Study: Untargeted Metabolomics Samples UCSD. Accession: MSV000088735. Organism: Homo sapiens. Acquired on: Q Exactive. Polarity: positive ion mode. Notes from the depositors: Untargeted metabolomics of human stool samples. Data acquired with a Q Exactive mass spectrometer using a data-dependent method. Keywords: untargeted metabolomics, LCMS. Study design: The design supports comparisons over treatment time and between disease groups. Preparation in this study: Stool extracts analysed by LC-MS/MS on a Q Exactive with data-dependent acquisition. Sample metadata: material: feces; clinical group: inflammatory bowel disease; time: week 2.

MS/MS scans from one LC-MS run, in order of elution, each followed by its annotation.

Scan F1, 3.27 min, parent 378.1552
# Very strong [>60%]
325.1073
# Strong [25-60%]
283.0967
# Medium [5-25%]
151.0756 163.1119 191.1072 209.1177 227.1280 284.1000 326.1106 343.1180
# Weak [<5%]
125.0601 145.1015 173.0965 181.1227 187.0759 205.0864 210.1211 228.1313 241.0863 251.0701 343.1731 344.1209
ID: Ion C19H24NO7+, likely [M+NH4]+ of C19H20O7; structure open. (p = 0.90).
Annotated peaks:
- 151.0756 = C9H11O2+
- 163.1119 = C11H15O+
- 191.1072 = C12H15O2+
- 205.0864 = C12H13O3+
- 209.1177 = C12H17O3+
- 227.1280 = C12H19O4+
- 283.0967 = C17H15O4+ loss of C2H9NO3
- 325.1073 = C19H17O5+ loss of 2 H2O + NH3
- 343.1180 = C19H19O6+ loss of H2O + NH3

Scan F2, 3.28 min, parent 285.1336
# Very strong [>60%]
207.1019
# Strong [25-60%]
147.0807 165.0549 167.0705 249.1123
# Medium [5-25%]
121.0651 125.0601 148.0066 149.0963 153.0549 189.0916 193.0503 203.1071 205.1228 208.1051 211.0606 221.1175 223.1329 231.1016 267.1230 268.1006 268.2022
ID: Ion C14H21O6+, likely [M+H]+ of C14H20O6; structure open. (p = 0.95).
Annotated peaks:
- 121.0651 = C8H9O+
- 125.0601 = C7H9O2+
- 147.0807 = C10H11O+
- 149.0963 = C10H13O+
- 153.0549 = C8H9O3+
- 165.0549 = C9H9O3+
- 167.0705 = C9H11O3+
- 189.0916 = C12H13O2+ loss of C2H8O4
- 203.1071 = C13H15O2+ loss of CH6O4
- 205.1228 = C13H17O2+ loss of CH4O4
- 207.1019 = C12H15O3+ loss of C2H6O3
- 211.0606 = C10H11O5+ loss of C4H10O
- 221.1175 = C13H17O3+ loss of CH2O2 + H2O
- 223.1329 = C13H19O3+ loss of CH2O3
- 231.1016 = C14H15O3+ loss of 3 H2O
- 249.1123 = C14H17O4+ loss of 2 H2O
- 267.1230 = C14H19O5+ loss of H2O
Ranked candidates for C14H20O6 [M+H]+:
- Cc1c(CCCC(C)O)oc(CCC(=O)O)c1C(=O)O, p=21%
- none of these, p=79%

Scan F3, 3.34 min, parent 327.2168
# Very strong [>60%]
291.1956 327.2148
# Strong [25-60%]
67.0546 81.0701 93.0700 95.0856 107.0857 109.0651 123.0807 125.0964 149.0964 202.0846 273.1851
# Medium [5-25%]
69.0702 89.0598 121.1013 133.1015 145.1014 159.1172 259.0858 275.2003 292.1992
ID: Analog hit: FA 18:2;O3 | [M+H-2H2O]+ | delta +34.0055 | +H2O2. Ion formula C18H31O5+. The scaffold is a hypothesis.
Annotated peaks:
- 67.0546 = C5H7+
- 69.0702 = C5H9+
- 81.0701 = C6H9+
- 93.0700 = C7H9+
- 95.0856 = C7H11+
- 107.0857 = C8H11+
- 109.0651 = C7H9O+
- 121.1013 = C9H13+
- 123.0807 = C8H11O+
- 125.0964 = C8H13O+
- 133.1015 = C10H13+
- 145.1014 = C11H13+
- 149.0964 = C10H13O+
- 159.1172 = C12H15+
- 273.1851 = C18H25O2+ loss of 3 H2O
- 291.1956 = C18H27O3+ loss of 2 H2O
- 327.2148 = precursor

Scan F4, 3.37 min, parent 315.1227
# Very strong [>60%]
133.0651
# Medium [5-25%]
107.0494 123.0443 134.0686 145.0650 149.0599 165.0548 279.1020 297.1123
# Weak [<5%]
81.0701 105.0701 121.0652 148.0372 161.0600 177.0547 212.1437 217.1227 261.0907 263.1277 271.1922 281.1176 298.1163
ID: Ion formula C18H19O5+; adduct and structure open. (p = 1.00).
Annotated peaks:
- 105.0701 = C8H9+
- 107.0494 = C7H7O+
- 121.0652 = C8H9O+
- 123.0443 = C7H7O2+
- 133.0651 = C9H9O+
- 145.0650 = C10H9O+
- 149.0599 = C9H9O2+
- 165.0548 = C9H9O3+
- 279.1020 = C18H15O3+ loss of 2 H2O
- 297.1123 = C18H17O4+ loss of H2O

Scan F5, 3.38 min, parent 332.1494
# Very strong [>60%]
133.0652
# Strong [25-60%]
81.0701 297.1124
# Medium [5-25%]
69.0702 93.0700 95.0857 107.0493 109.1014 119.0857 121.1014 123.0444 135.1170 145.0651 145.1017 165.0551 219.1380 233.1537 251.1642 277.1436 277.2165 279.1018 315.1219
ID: Ion formula C18H22NO5+; adduct and structure open. (p = 1.00).
Annotated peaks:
- 69.0702 = C5H9+
- 81.0701 = C6H9+
- 93.0700 = C7H9+
- 95.0857 = C7H11+
- 107.0493 = C7H7O+
- 109.1014 = C8H13+
- 119.0857 = C9H11+
- 121.1014 = C9H13+
- 123.0444 = C7H7O2+
- 133.0652 = C9H9O+
- 135.1170 = C10H15+
- 145.0651 = C10H9O+
- 145.1017 = C11H13+
- 165.0551 = C9H9O3+
- 219.1380 = C14H19O2+
- 233.1537 = C15H21O2+ loss of C3HNO3
- 277.1436 = C16H21O4+ loss of C2HNO
- 279.1018 = C18H15O3+ loss of 2 H2O + NH3
- 297.1124 = C18H17O4+ loss of H2O + NH3
